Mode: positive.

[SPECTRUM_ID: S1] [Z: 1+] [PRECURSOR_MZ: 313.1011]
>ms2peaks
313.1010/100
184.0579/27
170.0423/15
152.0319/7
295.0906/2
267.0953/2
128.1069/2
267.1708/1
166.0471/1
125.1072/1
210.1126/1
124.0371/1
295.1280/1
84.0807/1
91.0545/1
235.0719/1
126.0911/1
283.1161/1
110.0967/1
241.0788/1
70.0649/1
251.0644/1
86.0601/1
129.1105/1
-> Peaks explained: 184.0579 C6H11NNaO4+, 170.0423 C5H9NNaO4+, 152.0319 C5H7NNaO3+. Likely formula C11H18N2O7 ([M+Na]+, ion C11H18N2NaO7+). Likely class: Carboxylic acids and derivatives. Estimated probability 0.99. Retention time: 2.3 min.

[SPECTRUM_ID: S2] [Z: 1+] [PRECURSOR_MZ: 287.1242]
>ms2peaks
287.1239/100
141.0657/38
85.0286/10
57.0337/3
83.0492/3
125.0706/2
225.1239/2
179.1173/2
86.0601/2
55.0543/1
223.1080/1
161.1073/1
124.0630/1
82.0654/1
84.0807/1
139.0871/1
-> Assigned ions: 141.0657 C6H9N2O2+, 85.0286 C4H5O2+, 83.0492 C5H7O+, 57.0337 C3H5O+. Likely formula C12H18N2O6 ([M+H]+, ion C12H19N2O6+). Estimated probability 0.74. Retention time: 2.3 min.

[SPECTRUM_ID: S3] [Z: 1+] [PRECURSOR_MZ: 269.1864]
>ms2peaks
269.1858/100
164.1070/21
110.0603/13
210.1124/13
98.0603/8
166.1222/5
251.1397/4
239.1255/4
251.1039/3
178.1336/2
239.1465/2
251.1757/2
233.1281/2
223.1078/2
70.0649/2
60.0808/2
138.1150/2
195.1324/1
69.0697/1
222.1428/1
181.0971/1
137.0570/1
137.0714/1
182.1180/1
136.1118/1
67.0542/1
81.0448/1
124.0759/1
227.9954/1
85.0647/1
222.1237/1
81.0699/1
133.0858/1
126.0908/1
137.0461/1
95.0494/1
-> Assigned ions: 164.1070 C10H14NO+, 110.0603 C6H8NO+. Ion formula C14H25N2O3+; adduct and structure open. Estimated probability 0.94. Retention time: 2.4 min.

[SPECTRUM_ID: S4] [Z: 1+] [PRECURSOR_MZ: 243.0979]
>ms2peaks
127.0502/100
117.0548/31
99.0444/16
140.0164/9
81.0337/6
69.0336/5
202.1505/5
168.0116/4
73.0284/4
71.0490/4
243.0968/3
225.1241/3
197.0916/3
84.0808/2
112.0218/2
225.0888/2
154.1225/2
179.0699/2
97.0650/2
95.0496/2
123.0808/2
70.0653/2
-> Fragments: 127.0502 C5H7N2O2+, 117.0548 C5H9O3+. Likely formula C10H14N2O5 ([M+H]+, ion C10H15N2O5+). Estimated probability 0.99. Retention time: 2.4 min.
Candidates for C10H14N2O5 [M+H]+, with the chance of each: Thymidine, Cc1cn(C2CC(O)C(CO)O2)c(=O)[nH]c1=O (0.15) | CC=C1C(=O)NC(=O)N1C1CC(O)C(CO)O1 (0.03) | none of these (0.82)

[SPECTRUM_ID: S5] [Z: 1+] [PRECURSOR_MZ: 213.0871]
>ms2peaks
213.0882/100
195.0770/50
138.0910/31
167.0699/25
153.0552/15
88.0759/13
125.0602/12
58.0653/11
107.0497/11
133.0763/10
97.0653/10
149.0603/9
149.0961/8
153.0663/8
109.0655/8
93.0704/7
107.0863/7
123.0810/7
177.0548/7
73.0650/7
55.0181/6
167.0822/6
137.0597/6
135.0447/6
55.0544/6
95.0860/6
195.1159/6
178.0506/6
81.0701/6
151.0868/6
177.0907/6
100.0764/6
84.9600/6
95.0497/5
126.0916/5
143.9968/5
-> Peaks explained: 195.0770 C9H11N2O3+, 153.0552 C8H9O3+, 138.0910 C8H12NO+, 88.0759 C4H10NO+. Ion formula C9H13N2O4+; adduct and structure open. Estimated probability 0.98. Retention time: 2.5 min.

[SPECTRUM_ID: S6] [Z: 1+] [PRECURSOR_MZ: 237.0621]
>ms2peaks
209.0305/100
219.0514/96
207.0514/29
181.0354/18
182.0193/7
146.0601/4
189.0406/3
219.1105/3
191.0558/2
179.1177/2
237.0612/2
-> Fragment formulas: 219.0514 C9H7N4O3+, 209.0305 C7H5N4O4+. Likely formula C9H8N4O4 ([M+H]+, ion C9H9N4O4+). Likely class: Pteridines and derivatives. Estimated probability 0.97. Retention time: 2.5 min.

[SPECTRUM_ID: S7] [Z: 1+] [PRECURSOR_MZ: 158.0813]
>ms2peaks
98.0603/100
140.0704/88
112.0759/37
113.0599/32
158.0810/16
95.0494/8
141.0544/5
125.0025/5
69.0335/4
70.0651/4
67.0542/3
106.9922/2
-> Fragment formulas: 140.0704 C7H10NO2+, 113.0599 C6H9O2+, 112.0759 C6H10NO+, 98.0603 C5H8NO+, 95.0494 C6H7O+, 69.0335 C4H5O+. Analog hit: pantothenic acid | CC(C)(CO)C(O)C(=O)NCCC(=O)O | [M+H-2H2O]+ | delta -26.0157 | -C2H2. That gives C7H12NO3+. The formula is firmer than the structure. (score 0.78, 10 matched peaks). Retention time: 2.6 min.

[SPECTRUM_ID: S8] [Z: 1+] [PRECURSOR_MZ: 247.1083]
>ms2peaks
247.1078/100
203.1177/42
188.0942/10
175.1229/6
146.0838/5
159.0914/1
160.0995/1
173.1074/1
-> Likely formula C13H14N2O3 ([M+H]+, ion C13H15N2O3+). Estimated probability 0.97. Retention time: 2.6 min.
Candidates for C13H14N2O3 [M+H]+, with the chance of each: CCC1(O)C(=O)OCc2cn3cc(C)nc3cc21 (in silico) (0.19) | none of these (0.81)

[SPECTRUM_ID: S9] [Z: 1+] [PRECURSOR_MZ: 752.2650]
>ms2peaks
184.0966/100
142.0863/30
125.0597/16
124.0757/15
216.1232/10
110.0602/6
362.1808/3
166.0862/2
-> Assigned ions: 216.1232 C10H18NO4+, 184.0966 C9H14NO3+, 125.0597 C7H9O2+. Precursor ion composition C24H50NO25+; no structure assigned. Retention time: 2.7 min.

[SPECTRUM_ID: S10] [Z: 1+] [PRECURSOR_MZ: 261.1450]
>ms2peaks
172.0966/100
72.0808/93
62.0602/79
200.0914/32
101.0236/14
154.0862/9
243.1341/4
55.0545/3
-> Assigned ions: 172.0966 C8H14NO3+, 72.0808 C4H10N+. Likely formula C11H20N2O5 ([M+H]+, ion C11H21N2O5+). Likely class: Carboxylic acids and derivatives. Estimated probability 0.99. Retention time: 2.7 min.

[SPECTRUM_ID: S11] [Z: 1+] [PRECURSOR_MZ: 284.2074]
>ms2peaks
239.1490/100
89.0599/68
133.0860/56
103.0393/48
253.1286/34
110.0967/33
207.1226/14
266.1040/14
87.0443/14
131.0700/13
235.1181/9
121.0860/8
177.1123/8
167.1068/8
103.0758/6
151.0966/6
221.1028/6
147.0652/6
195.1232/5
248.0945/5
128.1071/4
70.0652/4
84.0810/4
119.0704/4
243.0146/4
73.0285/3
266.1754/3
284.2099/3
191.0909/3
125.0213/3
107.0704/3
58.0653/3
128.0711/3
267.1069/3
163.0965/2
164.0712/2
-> Fragment formulas: 239.1490 C10H23O6+, 133.0860 C6H13O3+, 103.0393 C4H7O3+, 89.0599 C4H9O2+. Ion formula C12H30NO6+; adduct and structure open. Estimated probability 0.95. Retention time: 2.8 min.

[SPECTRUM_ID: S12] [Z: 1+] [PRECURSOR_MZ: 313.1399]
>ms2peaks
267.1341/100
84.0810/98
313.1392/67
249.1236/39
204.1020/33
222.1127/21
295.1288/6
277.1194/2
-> Assigned ions: 267.1341 C13H19N2O4+, 249.1236 C13H17N2O3+, 204.1020 C12H14NO2+, 84.0810 C5H10N+. Ion formula C14H21N2O6+; adduct and structure open. Estimated probability 0.96. Retention time: 2.9 min.

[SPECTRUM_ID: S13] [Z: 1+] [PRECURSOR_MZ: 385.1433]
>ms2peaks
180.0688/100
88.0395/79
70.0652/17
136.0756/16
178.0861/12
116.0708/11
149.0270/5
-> Peaks explained: 180.0688 C6H14NO3S+, 136.0756 C8H10NO+, 88.0395 C3H6NO2+, 70.0652 C4H8N+. Likely formula C17H24N2O6S ([M+H]+, ion C17H25N2O6S+). Likely class: Carboxylic acids and derivatives. Estimated probability 0.97. Retention time: 3.0 min.
Candidates for C17H24N2O6S [M+H]+, with the chance of each: CC(=O)NC(Cc1ccc(O)cc1)C(=O)N(C)C(CC[S+](C)[O-])C(=O)O (in silico) (0.10) | none of these (0.90)

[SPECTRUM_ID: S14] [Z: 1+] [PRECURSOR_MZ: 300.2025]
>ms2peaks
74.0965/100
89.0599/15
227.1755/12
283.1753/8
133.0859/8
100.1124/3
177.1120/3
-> Main product ions: 283.1753 C12H27O7+, 133.0859 C6H13O3+, 89.0599 C4H9O2+. Ion formula C12H30NO7+; adduct and structure open. Likely class: Organooxygen compounds. Estimated probability 1.00. Retention time: 3.0 min.

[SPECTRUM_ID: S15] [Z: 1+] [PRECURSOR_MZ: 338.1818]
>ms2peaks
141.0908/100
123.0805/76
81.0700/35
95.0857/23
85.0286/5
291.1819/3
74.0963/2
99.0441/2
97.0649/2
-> Assigned ions: 141.0908 C8H13O2+, 123.0805 C8H11O+. Likely formula C14H24O8 ([M+NH4]+, ion C14H28NO8+). Estimated probability 0.98. Retention time: 3.1 min.

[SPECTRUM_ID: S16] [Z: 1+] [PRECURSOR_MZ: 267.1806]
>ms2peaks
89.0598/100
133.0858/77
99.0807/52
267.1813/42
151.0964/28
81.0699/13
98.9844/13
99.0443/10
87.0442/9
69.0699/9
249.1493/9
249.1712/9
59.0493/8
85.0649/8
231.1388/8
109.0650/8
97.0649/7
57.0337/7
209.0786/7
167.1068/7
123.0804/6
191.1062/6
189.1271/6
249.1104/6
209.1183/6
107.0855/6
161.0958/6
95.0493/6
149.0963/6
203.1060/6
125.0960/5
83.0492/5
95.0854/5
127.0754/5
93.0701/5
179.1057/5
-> Likely formula C12H26O6 ([M+H]+, ion C12H27O6+). Estimated probability 0.99. Retention time: 3.2 min.

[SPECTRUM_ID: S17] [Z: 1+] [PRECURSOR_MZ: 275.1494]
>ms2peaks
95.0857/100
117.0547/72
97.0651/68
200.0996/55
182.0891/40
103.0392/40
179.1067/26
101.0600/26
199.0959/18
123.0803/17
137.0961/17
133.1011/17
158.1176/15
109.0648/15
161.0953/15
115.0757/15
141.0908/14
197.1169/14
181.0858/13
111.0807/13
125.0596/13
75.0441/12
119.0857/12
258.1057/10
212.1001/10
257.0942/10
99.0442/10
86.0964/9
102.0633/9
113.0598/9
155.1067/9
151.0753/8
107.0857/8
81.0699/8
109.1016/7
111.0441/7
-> Main product ions: 179.1067 C11H15O2+, 117.0547 C5H9O3+, 103.0392 C4H7O3+, 101.0600 C5H9O2+, 97.0651 C6H9O+, 95.0857 C7H11+. Likely formula C13H22O6 ([M+H]+, ion C13H23O6+). Estimated probability 0.93. Retention time: 3.3 min.

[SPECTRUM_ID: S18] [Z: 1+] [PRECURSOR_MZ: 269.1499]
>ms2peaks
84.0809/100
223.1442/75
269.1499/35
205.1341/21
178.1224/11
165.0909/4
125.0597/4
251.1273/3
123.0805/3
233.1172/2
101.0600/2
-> Likely formula C13H20N2O4 ([M+H]+, ion C13H21N2O4+). Likely class: Carboxylic acids and derivatives. Estimated probability 0.94. Retention time: 3.5 min.
Candidates for C13H20N2O4 [M+H]+, with the chance of each: C#CC1CCOC1C(=O)NCCCCC(N)C(=O)O (0.10) | none of these (0.90)

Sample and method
Source given for the study: Cyanobacteria
Instrument: Q Exactive
Preparation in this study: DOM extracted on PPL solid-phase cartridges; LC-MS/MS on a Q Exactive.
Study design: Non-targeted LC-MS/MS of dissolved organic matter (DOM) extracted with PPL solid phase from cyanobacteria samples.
Material: dissolved organic matter PPL extract
Extract: PPL solid phase extraction
Dataset: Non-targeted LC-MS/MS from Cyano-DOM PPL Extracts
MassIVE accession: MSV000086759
